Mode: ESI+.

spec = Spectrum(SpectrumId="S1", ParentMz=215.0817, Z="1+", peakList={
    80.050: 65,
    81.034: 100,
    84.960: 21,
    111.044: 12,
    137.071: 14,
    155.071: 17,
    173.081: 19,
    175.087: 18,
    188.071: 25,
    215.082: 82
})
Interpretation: Composition C12H11N2O2+; not identified further. tR 97 s.
Annotated peaks: 80.050: C5H6N+ (C7H5NO2 lost); 81.034: C5H5O+ (C7H6N2O lost); 111.044: C6H7O2+ (C6H4N2 lost); 188.071: C11H10NO2+ (HCN lost); 215.082: C12H11N2O2+ (precursor)

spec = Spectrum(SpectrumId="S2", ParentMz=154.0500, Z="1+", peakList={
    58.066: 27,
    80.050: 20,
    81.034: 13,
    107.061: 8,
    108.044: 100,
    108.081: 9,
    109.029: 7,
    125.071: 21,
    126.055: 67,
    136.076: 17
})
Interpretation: Ion C7H8NO3+, likely [M+H]+ of C7H7NO3; structure open. tR 94 s.
Annotated peaks: 80.050: C5H6N+ (C2H2O3 lost); 81.034: C5H5O+ (C2H3NO2 lost); 108.044: C6H6NO+ (CH2O2 lost); 109.029: C6H5O2+ (CH3NO lost); 126.055: C6H8NO2+ (CO lost)

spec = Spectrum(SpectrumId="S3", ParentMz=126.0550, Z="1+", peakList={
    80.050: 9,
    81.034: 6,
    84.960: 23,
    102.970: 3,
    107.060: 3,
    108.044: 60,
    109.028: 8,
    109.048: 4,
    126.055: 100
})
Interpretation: Ion C6H8NO2+, likely [M+H]+ of C6H7NO2; structure open. Class: Phenols. tR 119 s.
Annotated peaks: 80.050: C5H6N+ (CH2O2 lost); 81.034: C5H5O+ (CH3NO lost); 108.044: C6H6NO+ (H2O lost); 109.028: C6H5O2+ (NH3 lost); 126.055: C6H8NO2+ (precursor)
Candidates for C6H7NO2 [M+H]+, with the chance of each: 4-aminobenzene-1,3-diol, Nc1ccc(O)cc1O: 0.06; 4-Aminocatechol, Nc1ccc(O)c(O)c1: 0.06; 3-aminobenzene-1,2-diol, Nc1cccc(O)c1O: 0.06; 2-aminobenzene-1,3-diol, Nc1c(O)cccc1O: 0.05; aminohydroquinone, Nc1cc(O)ccc1O: 0.04; none of these: 0.73

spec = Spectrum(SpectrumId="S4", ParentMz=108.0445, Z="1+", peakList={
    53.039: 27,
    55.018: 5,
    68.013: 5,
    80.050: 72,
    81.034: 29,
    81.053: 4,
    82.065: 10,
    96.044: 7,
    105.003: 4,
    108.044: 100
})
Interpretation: Composition C6H6NO+; not identified further. tR 114 s.
Annotated peaks: 53.039: C4H5+ (C2HNO lost); 55.018: C3H3O+ (C3H3N lost); 68.013: C3H2NO+ (C3H4 lost); 80.050: C5H6N+ (CO lost); 81.034: C5H5O+ (HCN lost); 108.044: C6H6NO+ (precursor)
Candidates, with the chance of each: 3-amino-4-hydroxycyclohexa-2,5-dien-1-one, NC1=CC(=O)C=CC1O as [M+H-H2O]+: 0.09; Pyridine-3-carbaldehyde, O=Cc1cccnc1 as [M+H]+: 0.05; none of these: 0.86

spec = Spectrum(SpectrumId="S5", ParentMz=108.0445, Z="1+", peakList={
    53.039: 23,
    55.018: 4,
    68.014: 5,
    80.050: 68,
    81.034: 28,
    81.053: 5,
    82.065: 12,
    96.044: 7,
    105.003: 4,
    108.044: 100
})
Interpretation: Composition C6H6NO+; not identified further. tR 103 s.
Annotated peaks: 53.039: C4H5+ (C2HNO lost); 55.018: C3H3O+ (C3H3N lost); 68.014: C3H2NO+ (C3H4 lost); 80.050: C5H6N+ (CO lost); 81.034: C5H5O+ (HCN lost); 108.044: C6H6NO+ (precursor)
Candidates, with the chance of each: 3-amino-4-hydroxycyclohexa-2,5-dien-1-one, NC1=CC(=O)C=CC1O as [M+H-H2O]+: 0.09; Pyridine-3-carbaldehyde, O=Cc1cccnc1 as [M+H]+: 0.05; none of these: 0.86

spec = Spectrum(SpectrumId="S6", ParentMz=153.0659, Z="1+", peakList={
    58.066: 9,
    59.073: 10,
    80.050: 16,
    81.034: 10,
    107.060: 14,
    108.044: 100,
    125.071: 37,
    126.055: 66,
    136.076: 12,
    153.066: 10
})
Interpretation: Ion C7H9N2O2+, likely [M+H]+ of C7H8N2O2; structure open. tR 106 s.
Annotated peaks: 80.050: C5H6N+ (C2H3NO2 lost); 81.034: C5H5O+ (C2H4N2O lost); 107.060: C6H7N2+ (CH2O2 lost); 108.044: C6H6NO+ (CH3NO lost); 125.071: C6H9N2O+ (CO lost); 126.055: C6H8NO2+ (HCN lost); 153.066: C7H9N2O2+ (precursor)

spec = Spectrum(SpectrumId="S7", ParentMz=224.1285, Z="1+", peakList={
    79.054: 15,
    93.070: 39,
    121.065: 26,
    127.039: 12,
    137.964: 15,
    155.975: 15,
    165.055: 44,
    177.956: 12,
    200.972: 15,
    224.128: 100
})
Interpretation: Composition C12H18NO3+; not identified further. tR 102 s.
Annotated peaks: 79.054: C6H7+ (C6H11NO3 lost); 93.070: C7H9+ (C5H9NO3 lost); 121.065: C8H9O+ (C4H9NO2 lost); 127.039: C6H7O3+ (C6H11N lost); 165.055: C9H9O3+ (C3H9N lost); 224.128: C12H18NO3+ (precursor)

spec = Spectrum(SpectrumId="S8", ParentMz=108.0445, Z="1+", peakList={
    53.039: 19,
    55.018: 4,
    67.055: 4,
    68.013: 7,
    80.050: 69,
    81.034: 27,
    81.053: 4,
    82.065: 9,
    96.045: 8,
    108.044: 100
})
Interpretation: Composition C6H6NO+; not identified further. tR 82 s.
Annotated peaks: 53.039: C4H5+ (C2HNO lost); 55.018: C3H3O+ (C3H3N lost); 68.013: C3H2NO+ (C3H4 lost); 80.050: C5H6N+ (CO lost); 81.034: C5H5O+ (HCN lost); 108.044: C6H6NO+ (precursor)
Candidates, with the chance of each: 3-amino-4-hydroxycyclohexa-2,5-dien-1-one, NC1=CC(=O)C=CC1O as [M+H-H2O]+: 0.09; Pyridine-3-carbaldehyde, O=Cc1cccnc1 as [M+H]+: 0.05; none of these: 0.86

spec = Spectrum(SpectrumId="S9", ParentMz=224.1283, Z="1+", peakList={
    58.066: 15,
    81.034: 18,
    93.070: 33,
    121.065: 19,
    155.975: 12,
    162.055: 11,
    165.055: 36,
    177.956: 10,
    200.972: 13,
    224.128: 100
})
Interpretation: Composition C12H18NO3+; not identified further. tR 75 s.
Annotated peaks: 58.066: C3H8N+ (C9H10O3 lost); 81.034: C5H5O+ (C7H13NO2 lost); 93.070: C7H9+ (C5H9NO3 lost); 121.065: C8H9O+ (C4H9NO2 lost); 162.055: C9H8NO2+ (C3H10O lost); 165.055: C9H9O3+ (C3H9N lost); 224.128: C12H18NO3+ (precursor)

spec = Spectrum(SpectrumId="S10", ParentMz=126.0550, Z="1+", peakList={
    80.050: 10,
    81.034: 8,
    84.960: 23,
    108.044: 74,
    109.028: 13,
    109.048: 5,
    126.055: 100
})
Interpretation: Ion C6H8NO2+, likely [M+H]+ of C6H7NO2; structure open. Class: Phenols. tR 87 s.
Annotated peaks: 80.050: C5H6N+ (CH2O2 lost); 81.034: C5H5O+ (CH3NO lost); 108.044: C6H6NO+ (H2O lost); 109.028: C6H5O2+ (NH3 lost); 126.055: C6H8NO2+ (precursor)
Candidates for C6H7NO2 [M+H]+, with the chance of each: 4-aminobenzene-1,3-diol, Nc1ccc(O)cc1O: 0.06; 4-Aminocatechol, Nc1ccc(O)c(O)c1: 0.06; 3-aminobenzene-1,2-diol, Nc1cccc(O)c1O: 0.06; 2-aminobenzene-1,3-diol, Nc1c(O)cccc1O: 0.05; aminohydroquinone, Nc1cc(O)ccc1O: 0.04; none of these: 0.73

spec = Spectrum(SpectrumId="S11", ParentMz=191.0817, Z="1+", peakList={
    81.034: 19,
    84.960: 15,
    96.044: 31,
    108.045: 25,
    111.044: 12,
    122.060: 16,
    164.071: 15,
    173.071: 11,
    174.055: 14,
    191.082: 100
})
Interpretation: Composition C10H11N2O2+; not identified further. tR 86 s.
Annotated peaks: 81.034: C5H5O+ (C5H6N2O lost); 96.044: C5H6NO+ (C5H5NO lost); 108.045: C6H6NO+ (C4H5NO lost); 111.044: C6H7O2+ (C4H4N2 lost); 122.060: C7H8NO+ (C3H3NO lost); 164.071: C9H10NO2+ (HCN lost); 173.071: C10H9N2O+ (H2O lost); 174.055: C10H8NO2+ (NH3 lost); 191.082: C10H11N2O2+ (precursor)

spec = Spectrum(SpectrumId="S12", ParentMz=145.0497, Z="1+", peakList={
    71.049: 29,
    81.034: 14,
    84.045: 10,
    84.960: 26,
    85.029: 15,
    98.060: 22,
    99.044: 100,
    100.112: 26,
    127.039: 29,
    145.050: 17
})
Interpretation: Composition C6H9O4+; not identified further. tR 82 s.
Annotated peaks: 71.049: C4H7O+ (C2H2O3 lost); 81.034: C5H5O+ (CH2O2 + H2O lost); 85.029: C4H5O2+ (C2H4O2 lost); 99.044: C5H7O2+ (CH2O2 lost); 127.039: C6H7O3+ (H2O lost); 145.050: C6H9O4+ (precursor)

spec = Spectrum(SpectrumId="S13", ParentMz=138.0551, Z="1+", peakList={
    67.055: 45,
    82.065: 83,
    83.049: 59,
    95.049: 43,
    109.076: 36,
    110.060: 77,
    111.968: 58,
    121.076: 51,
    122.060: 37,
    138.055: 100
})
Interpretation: Composition C7H8NO2+; not identified further. tR 107 s.
Annotated peaks: 67.055: C5H7+ (C2HNO2 lost); 82.065: C5H8N+ (C2O2 lost); 83.049: C5H7O+ (C2HNO lost); 95.049: C6H7O+ (HNCO lost); 110.060: C6H8NO+ (CO lost); 138.055: C7H8NO2+ (precursor)

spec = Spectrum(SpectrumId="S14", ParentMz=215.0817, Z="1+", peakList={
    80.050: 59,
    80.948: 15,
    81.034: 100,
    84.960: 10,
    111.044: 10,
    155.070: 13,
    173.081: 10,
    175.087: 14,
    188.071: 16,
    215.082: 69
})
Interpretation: Composition C12H11N2O2+; not identified further. tR 121 s.
Annotated peaks: 80.050: C5H6N+ (C7H5NO2 lost); 81.034: C5H5O+ (C7H6N2O lost); 111.044: C6H7O2+ (C6H4N2 lost); 188.071: C11H10NO2+ (HCN lost); 215.082: C12H11N2O2+ (precursor)

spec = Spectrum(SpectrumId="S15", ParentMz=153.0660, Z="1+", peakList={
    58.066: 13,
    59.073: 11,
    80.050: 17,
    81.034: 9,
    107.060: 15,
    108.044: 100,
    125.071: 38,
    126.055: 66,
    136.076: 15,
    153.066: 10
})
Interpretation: Ion C7H9N2O2+, likely [M+H]+ of C7H8N2O2; structure open. tR 95 s.
Annotated peaks: 80.050: C5H6N+ (C2H3NO2 lost); 81.034: C5H5O+ (C2H4N2O lost); 107.060: C6H7N2+ (CH2O2 lost); 108.044: C6H6NO+ (CH3NO lost); 125.071: C6H9N2O+ (CO lost); 126.055: C6H8NO2+ (HCN lost); 153.066: C7H9N2O2+ (precursor)

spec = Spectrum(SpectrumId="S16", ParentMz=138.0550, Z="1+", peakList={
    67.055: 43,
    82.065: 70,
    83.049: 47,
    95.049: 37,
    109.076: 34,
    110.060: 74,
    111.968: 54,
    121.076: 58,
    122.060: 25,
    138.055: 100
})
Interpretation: Composition C7H8NO2+; not identified further. tR 64 s.
Annotated peaks: 67.055: C5H7+ (C2HNO2 lost); 82.065: C5H8N+ (C2O2 lost); 83.049: C5H7O+ (C2HNO lost); 95.049: C6H7O+ (HNCO lost); 110.060: C6H8NO+ (CO lost); 138.055: C7H8NO2+ (precursor)

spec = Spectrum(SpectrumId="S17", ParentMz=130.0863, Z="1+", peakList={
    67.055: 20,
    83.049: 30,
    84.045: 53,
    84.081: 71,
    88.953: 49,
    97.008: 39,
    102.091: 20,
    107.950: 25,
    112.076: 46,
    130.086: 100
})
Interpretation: Composition C6H12NO2+; not identified further. tR 116 s.
Annotated peaks: 67.055: C5H7+ (CH5NO2 lost); 83.049: C5H7O+ (CH5NO lost); 84.045: C4H6NO+ (C2H6O lost); 84.081: C5H10N+ (CH2O2 lost); 102.091: C5H12NO+ (CO lost); 112.076: C6H10NO+ (H2O lost); 130.086: C6H12NO2+ (precursor)

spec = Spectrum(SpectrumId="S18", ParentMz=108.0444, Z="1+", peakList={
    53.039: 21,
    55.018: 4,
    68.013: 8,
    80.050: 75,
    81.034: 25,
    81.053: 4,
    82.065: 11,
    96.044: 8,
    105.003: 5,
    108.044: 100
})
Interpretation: Composition C6H6NO+; not identified further. tR 124 s.
Annotated peaks: 53.039: C4H5+ (C2HNO lost); 55.018: C3H3O+ (C3H3N lost); 68.013: C3H2NO+ (C3H4 lost); 80.050: C5H6N+ (CO lost); 81.034: C5H5O+ (HCN lost); 108.044: C6H6NO+ (precursor)
Candidates, with the chance of each: 3-amino-4-hydroxycyclohexa-2,5-dien-1-one, NC1=CC(=O)C=CC1O as [M+H-H2O]+: 0.09; Pyridine-3-carbaldehyde, O=Cc1cccnc1 as [M+H]+: 0.05; none of these: 0.86

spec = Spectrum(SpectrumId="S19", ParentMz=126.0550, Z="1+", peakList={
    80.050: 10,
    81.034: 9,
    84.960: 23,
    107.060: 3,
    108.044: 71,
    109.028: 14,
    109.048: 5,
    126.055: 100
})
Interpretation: Ion C6H8NO2+, likely [M+H]+ of C6H7NO2; structure open. Class: Phenols. tR 66 s.
Annotated peaks: 80.050: C5H6N+ (CH2O2 lost); 81.034: C5H5O+ (CH3NO lost); 108.044: C6H6NO+ (H2O lost); 109.028: C6H5O2+ (NH3 lost); 126.055: C6H8NO2+ (precursor)
Candidates for C6H7NO2 [M+H]+, with the chance of each: 4-aminobenzene-1,3-diol, Nc1ccc(O)cc1O: 0.06; 4-Aminocatechol, Nc1ccc(O)c(O)c1: 0.06; 3-aminobenzene-1,2-diol, Nc1cccc(O)c1O: 0.06; 2-aminobenzene-1,3-diol, Nc1c(O)cccc1O: 0.05; aminohydroquinone, Nc1cc(O)ccc1O: 0.04; none of these: 0.73

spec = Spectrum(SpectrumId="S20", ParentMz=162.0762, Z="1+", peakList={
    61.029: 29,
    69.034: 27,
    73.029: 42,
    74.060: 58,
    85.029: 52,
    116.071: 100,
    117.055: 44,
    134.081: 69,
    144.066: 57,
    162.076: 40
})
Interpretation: Composition C6H12NO4+; not identified further. tR 117 s.
Annotated peaks: 61.029: C2H5O2+ (C4H7NO2 lost); 69.034: C4H5O+ (C2H7NO3 lost); 73.029: C3H5O2+ (C3H7NO2 lost); 74.060: C3H8NO+ (C3H4O3 lost); 85.029: C4H5O2+ (C2H7NO2 lost); 116.071: C5H10NO2+ (CH2O2 lost); 117.055: C5H9O3+ (CH3NO lost); 134.081: C5H12NO3+ (CO lost); 144.066: C6H10NO3+ (H2O lost); 162.076: C6H12NO4+ (precursor)

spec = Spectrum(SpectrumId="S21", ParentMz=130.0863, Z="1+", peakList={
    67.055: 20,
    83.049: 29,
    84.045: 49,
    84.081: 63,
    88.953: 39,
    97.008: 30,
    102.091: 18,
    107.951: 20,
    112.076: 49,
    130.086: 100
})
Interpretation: Composition C6H12NO2+; not identified further. tR 104 s.
Annotated peaks: 67.055: C5H7+ (CH5NO2 lost); 83.049: C5H7O+ (CH5NO lost); 84.045: C4H6NO+ (C2H6O lost); 84.081: C5H10N+ (CH2O2 lost); 102.091: C5H12NO+ (CO lost); 112.076: C6H10NO+ (H2O lost); 130.086: C6H12NO2+ (precursor)
Candidates, with the chance of each: Afegostat, OCC1CNCC(O)C1O as [M+H-H2O]+: 0.07; Nipecotic acid, O=C(O)C1CCCNC1 as [M+H]+: 0.06; Isonipecotic acid, O=C(O)C1CCNCC1 as [M+H]+: 0.05; none of these: 0.82

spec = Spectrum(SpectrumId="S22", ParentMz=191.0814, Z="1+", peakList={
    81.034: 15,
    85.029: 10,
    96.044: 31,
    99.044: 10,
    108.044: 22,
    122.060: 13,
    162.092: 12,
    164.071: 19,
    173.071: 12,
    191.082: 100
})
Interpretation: Composition C10H11N2O2+; not identified further. tR 64 s.
Annotated peaks: 81.034: C5H5O+ (C5H6N2O lost); 85.029: C4H5O2+ (C6H6N2 lost); 96.044: C5H6NO+ (C5H5NO lost); 99.044: C5H7O2+ (C5H4N2 lost); 108.044: C6H6NO+ (C4H5NO lost); 122.060: C7H8NO+ (C3H3NO lost); 164.071: C9H10NO2+ (HCN lost); 173.071: C10H9N2O+ (H2O lost); 191.082: C10H11N2O2+ (precursor)

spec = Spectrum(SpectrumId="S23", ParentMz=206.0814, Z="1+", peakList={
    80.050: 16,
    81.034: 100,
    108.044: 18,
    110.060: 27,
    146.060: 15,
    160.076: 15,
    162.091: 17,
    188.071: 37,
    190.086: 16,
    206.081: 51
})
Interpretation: Ion C11H12NO3+, likely [M+H]+ of C11H11NO3; structure open. tR 68 s.
Annotated peaks: 80.050: C5H6N+ (C6H6O3 lost); 81.034: C5H5O+ (C6H7NO2 lost); 108.044: C6H6NO+ (C5H6O2 lost); 110.060: C6H8NO+ (C5H4O2 lost); 146.060: C9H8NO+ (C2H4O2 lost); 160.076: C10H10NO+ (CH2O2 lost); 162.091: C10H12NO+ (CO2 lost); 188.071: C11H10NO2+ (H2O lost); 206.081: C11H12NO3+ (precursor)

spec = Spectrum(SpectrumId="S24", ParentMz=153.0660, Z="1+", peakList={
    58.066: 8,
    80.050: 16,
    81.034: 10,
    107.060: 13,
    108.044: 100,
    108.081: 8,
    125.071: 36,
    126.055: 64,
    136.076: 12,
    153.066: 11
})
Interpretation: Ion C7H9N2O2+, likely [M+H]+ of C7H8N2O2; structure open. tR 70 s.
Annotated peaks: 80.050: C5H6N+ (C2H3NO2 lost); 81.034: C5H5O+ (C2H4N2O lost); 107.060: C6H7N2+ (CH2O2 lost); 108.044: C6H6NO+ (CH3NO lost); 125.071: C6H9N2O+ (CO lost); 126.055: C6H8NO2+ (HCN lost); 153.066: C7H9N2O2+ (precursor)

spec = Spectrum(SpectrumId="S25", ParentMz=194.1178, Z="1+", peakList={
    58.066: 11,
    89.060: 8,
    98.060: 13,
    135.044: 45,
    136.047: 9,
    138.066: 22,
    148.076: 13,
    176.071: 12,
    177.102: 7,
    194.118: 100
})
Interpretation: Composition C11H16NO2+; not identified further. tR 101 s.
Annotated peaks: 58.066: C3H8N+ (C8H8O2 lost); 98.060: C5H8NO+ (C6H8O lost); 135.044: C8H7O2+ (C3H9N lost); 148.076: C9H10NO+ (C2H6O lost); 194.118: C11H16NO2+ (precursor)
Candidates for C11H15NO2 [M+H]+, with the chance of each: 3,4-Methylenedioxy-N-methylamphetamine (MDMA), CNC(C)Cc1ccc2c(c1)OCO2: 0.17; 1,3-Benzodioxolylbutanamine, CCC(N)Cc1ccc2c(c1)OCO2: 0.10; none of these: 0.73

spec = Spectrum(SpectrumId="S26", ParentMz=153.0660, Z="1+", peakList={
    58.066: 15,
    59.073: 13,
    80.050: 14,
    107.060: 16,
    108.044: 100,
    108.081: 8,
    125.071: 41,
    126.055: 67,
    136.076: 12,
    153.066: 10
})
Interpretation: Ion C7H9N2O2+, likely [M+H]+ of C7H8N2O2; structure open. tR 116 s.
Annotated peaks: 80.050: C5H6N+ (C2H3NO2 lost); 107.060: C6H7N2+ (CH2O2 lost); 108.044: C6H6NO+ (CH3NO lost); 125.071: C6H9N2O+ (CO lost); 126.055: C6H8NO2+ (HCN lost); 153.066: C7H9N2O2+ (precursor)

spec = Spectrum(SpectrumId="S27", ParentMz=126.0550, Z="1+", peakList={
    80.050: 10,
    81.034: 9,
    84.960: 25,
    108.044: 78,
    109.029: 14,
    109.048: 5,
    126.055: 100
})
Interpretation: Ion C6H8NO2+, likely [M+H]+ of C6H7NO2; structure open. Class: Phenols. tR 98 s.
Annotated peaks: 80.050: C5H6N+ (CH2O2 lost); 81.034: C5H5O+ (CH3NO lost); 108.044: C6H6NO+ (H2O lost); 109.029: C6H5O2+ (NH3 lost); 126.055: C6H8NO2+ (precursor)
Candidates for C6H7NO2 [M+H]+, with the chance of each: 4-aminobenzene-1,3-diol, Nc1ccc(O)cc1O: 0.06; 4-Aminocatechol, Nc1ccc(O)c(O)c1: 0.06; 3-aminobenzene-1,2-diol, Nc1cccc(O)c1O: 0.06; 2-aminobenzene-1,3-diol, Nc1c(O)cccc1O: 0.05; aminohydroquinone, Nc1cc(O)ccc1O: 0.04; none of these: 0.73

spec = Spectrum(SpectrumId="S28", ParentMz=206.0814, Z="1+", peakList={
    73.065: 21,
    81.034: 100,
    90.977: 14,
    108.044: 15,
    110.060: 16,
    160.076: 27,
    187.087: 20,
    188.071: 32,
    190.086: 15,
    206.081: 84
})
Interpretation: Ion C11H12NO3+, likely [M+H]+ of C11H11NO3; structure open. tR 121 s.
Annotated peaks: 81.034: C5H5O+ (C6H7NO2 lost); 108.044: C6H6NO+ (C5H6O2 lost); 110.060: C6H8NO+ (C5H4O2 lost); 160.076: C10H10NO+ (CH2O2 lost); 188.071: C11H10NO2+ (H2O lost); 206.081: C11H12NO3+ (precursor)

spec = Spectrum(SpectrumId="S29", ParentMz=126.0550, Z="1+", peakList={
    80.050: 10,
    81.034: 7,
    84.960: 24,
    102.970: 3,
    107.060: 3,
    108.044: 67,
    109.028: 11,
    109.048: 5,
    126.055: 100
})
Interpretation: Ion C6H8NO2+, likely [M+H]+ of C6H7NO2; structure open. Class: Phenols. tR 108 s.
Annotated peaks: 80.050: C5H6N+ (CH2O2 lost); 81.034: C5H5O+ (CH3NO lost); 108.044: C6H6NO+ (H2O lost); 109.028: C6H5O2+ (NH3 lost); 126.055: C6H8NO2+ (precursor)
Candidates for C6H7NO2 [M+H]+, with the chance of each: 4-aminobenzene-1,3-diol, Nc1ccc(O)cc1O: 0.06; 4-Aminocatechol, Nc1ccc(O)c(O)c1: 0.06; 3-aminobenzene-1,2-diol, Nc1cccc(O)c1O: 0.06; 2-aminobenzene-1,3-diol, Nc1c(O)cccc1O: 0.05; aminohydroquinone, Nc1cc(O)ccc1O: 0.04; none of these: 0.73

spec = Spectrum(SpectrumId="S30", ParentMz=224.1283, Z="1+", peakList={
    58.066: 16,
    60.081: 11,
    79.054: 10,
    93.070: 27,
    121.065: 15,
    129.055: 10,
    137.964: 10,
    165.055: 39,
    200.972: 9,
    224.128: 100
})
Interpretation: Composition C12H18NO3+; not identified further. tR 113 s.
Annotated peaks: 58.066: C3H8N+ (C9H10O3 lost); 60.081: C3H10N+ (C9H8O3 lost); 79.054: C6H7+ (C6H11NO3 lost); 93.070: C7H9+ (C5H9NO3 lost); 121.065: C8H9O+ (C4H9NO2 lost); 129.055: C6H9O3+ (C6H9N lost); 165.055: C9H9O3+ (C3H9N lost); 224.128: C12H18NO3+ (precursor)

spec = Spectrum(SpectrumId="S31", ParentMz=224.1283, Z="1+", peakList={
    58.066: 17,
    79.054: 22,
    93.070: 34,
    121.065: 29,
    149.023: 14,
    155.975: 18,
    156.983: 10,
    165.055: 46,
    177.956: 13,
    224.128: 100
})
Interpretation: Composition C12H18NO3+; not identified further. tR 124 s.
Annotated peaks: 58.066: C3H8N+ (C9H10O3 lost); 79.054: C6H7+ (C6H11NO3 lost); 93.070: C7H9+ (C5H9NO3 lost); 121.065: C8H9O+ (C4H9NO2 lost); 165.055: C9H9O3+ (C3H9N lost); 224.128: C12H18NO3+ (precursor)

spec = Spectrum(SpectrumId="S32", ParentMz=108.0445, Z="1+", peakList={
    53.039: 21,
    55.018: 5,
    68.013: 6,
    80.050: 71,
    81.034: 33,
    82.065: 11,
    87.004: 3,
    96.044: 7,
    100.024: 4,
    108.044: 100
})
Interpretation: Composition C6H6NO+; not identified further. tR 71 s.
Annotated peaks: 53.039: C4H5+ (C2HNO lost); 55.018: C3H3O+ (C3H3N lost); 68.013: C3H2NO+ (C3H4 lost); 80.050: C5H6N+ (CO lost); 81.034: C5H5O+ (HCN lost); 108.044: C6H6NO+ (precursor)
Candidates, with the chance of each: 3-amino-4-hydroxycyclohexa-2,5-dien-1-one, NC1=CC(=O)C=CC1O as [M+H-H2O]+: 0.09; Pyridine-3-carbaldehyde, O=Cc1cccnc1 as [M+H]+: 0.05; none of these: 0.86

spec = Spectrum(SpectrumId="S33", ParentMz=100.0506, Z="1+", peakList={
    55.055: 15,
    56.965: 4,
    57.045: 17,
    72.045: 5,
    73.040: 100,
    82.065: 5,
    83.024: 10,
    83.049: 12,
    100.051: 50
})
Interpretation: Ion C3H6N3O+, likely [M+H]+ of C3H5N3O; structure open. tR 66 s.
Annotated peaks: 57.045: C2H5N2+ (HNCO lost); 73.040: C2H5N2O+ (HCN lost); 83.024: C3H3N2O+ (NH3 lost); 100.051: C3H6N3O+ (precursor)
Candidates for C3H5N3O [M+H]+, with the chance of each: cyanomethylurea, N#CCNC(N)=O: 0.13; 5-amino-1H-imidazol-4-ol, Nc1[nH]cnc1O: 0.07; N=C1OC(=N)C1N (in silico): 0.06; 4-amino-1,3-dihydroimidazol-2-one, Nc1c[nH]c(=O)[nH]1: 0.05; 2,5-dihydro-1H-1,3,5-triazin-6-one, O=C1NC=NCN1: 0.05; none of these: 0.64

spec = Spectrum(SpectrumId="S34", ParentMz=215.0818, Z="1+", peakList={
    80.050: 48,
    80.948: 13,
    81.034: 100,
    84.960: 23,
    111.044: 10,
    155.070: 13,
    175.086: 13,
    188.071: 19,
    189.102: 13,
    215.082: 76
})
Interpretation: Composition C12H11N2O2+; not identified further. tR 86 s.
Annotated peaks: 80.050: C5H6N+ (C7H5NO2 lost); 81.034: C5H5O+ (C7H6N2O lost); 111.044: C6H7O2+ (C6H4N2 lost); 188.071: C11H10NO2+ (HCN lost); 215.082: C12H11N2O2+ (precursor)

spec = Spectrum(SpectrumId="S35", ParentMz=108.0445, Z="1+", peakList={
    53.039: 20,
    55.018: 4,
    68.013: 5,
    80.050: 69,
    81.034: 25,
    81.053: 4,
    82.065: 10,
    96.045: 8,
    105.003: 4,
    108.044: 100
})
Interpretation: Composition C6H6NO+; not identified further. tR 93 s.
Annotated peaks: 53.039: C4H5+ (C2HNO lost); 55.018: C3H3O+ (C3H3N lost); 68.013: C3H2NO+ (C3H4 lost); 80.050: C5H6N+ (CO lost); 81.034: C5H5O+ (HCN lost); 108.044: C6H6NO+ (precursor)
Candidates, with the chance of each: 3-amino-4-hydroxycyclohexa-2,5-dien-1-one, NC1=CC(=O)C=CC1O as [M+H-H2O]+: 0.09; Pyridine-3-carbaldehyde, O=Cc1cccnc1 as [M+H]+: 0.05; none of these: 0.86

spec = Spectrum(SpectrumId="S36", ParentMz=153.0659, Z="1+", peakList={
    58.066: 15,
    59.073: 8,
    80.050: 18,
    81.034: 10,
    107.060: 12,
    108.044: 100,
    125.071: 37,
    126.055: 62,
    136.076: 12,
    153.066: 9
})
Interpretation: Ion C7H9N2O2+, likely [M+H]+ of C7H8N2O2; structure open. tR 84 s.
Annotated peaks: 80.050: C5H6N+ (C2H3NO2 lost); 81.034: C5H5O+ (C2H4N2O lost); 107.060: C6H7N2+ (CH2O2 lost); 108.044: C6H6NO+ (CH3NO lost); 125.071: C6H9N2O+ (CO lost); 126.055: C6H8NO2+ (HCN lost); 153.066: C7H9N2O2+ (precursor)

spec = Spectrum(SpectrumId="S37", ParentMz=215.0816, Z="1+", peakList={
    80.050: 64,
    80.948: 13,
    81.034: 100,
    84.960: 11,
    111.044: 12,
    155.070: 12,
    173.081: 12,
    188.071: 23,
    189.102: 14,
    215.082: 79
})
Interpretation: Composition C12H11N2O2+; not identified further. tR 110 s.
Annotated peaks: 80.050: C5H6N+ (C7H5NO2 lost); 81.034: C5H5O+ (C7H6N2O lost); 111.044: C6H7O2+ (C6H4N2 lost); 188.071: C11H10NO2+ (HCN lost); 215.082: C12H11N2O2+ (precursor)

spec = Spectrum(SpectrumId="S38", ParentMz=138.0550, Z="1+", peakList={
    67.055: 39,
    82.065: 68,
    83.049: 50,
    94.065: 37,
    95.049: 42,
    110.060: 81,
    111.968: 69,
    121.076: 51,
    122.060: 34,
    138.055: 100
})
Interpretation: Composition C7H8NO2+; not identified further. tR 96 s.
Annotated peaks: 67.055: C5H7+ (C2HNO2 lost); 82.065: C5H8N+ (C2O2 lost); 83.049: C5H7O+ (C2HNO lost); 94.065: C6H8N+ (CO2 lost); 95.049: C6H7O+ (HNCO lost); 110.060: C6H8NO+ (CO lost); 138.055: C7H8NO2+ (precursor)

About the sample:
Organism: Homo sapiens
Mass spectrometer: Q Exactive
Study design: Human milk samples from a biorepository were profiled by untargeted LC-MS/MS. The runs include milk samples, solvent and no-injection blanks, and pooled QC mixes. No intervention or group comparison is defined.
Sample metadata: material: human milk
Tags: Human milk, Breastmilk
